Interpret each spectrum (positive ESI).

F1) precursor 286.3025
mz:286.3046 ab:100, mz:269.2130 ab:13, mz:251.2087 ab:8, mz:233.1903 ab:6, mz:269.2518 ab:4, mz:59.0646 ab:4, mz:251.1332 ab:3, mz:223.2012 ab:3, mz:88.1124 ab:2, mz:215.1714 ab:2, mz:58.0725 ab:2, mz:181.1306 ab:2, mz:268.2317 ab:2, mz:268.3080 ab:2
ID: Unknown. Observed at 3.5 min.

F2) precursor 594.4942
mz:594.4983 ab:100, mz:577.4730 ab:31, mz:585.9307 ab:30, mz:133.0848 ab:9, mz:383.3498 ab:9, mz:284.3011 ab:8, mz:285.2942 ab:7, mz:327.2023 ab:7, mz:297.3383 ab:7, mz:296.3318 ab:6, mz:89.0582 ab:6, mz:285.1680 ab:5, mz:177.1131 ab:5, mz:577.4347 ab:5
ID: Unknown. Observed at 3.6 min.

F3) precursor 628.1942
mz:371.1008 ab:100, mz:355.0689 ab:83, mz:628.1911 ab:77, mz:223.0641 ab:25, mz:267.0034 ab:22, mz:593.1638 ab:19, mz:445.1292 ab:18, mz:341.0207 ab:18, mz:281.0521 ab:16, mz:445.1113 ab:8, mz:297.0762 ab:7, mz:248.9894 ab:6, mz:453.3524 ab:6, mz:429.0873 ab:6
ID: No annotation. Observed at 3.9 min.

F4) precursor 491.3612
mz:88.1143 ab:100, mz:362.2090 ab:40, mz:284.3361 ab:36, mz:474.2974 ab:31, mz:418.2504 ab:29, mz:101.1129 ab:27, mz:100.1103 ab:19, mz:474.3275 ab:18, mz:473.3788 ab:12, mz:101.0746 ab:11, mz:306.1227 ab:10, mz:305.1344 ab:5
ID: Not annotated. Observed at 4.1 min.

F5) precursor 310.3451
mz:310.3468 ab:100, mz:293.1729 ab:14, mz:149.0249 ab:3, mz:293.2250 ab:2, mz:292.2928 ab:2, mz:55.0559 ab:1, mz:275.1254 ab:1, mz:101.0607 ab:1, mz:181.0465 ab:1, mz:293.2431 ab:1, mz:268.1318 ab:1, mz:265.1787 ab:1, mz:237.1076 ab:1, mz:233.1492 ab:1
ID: No confident match or formula. Observed at 4.9 min.

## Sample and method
Source: Mus musculus
Sample metadata: time: 24 weeks of age; material: dorsal root ganglia; strain: C57BL/6; treatment: high-fat diet plus streptozotocin
Data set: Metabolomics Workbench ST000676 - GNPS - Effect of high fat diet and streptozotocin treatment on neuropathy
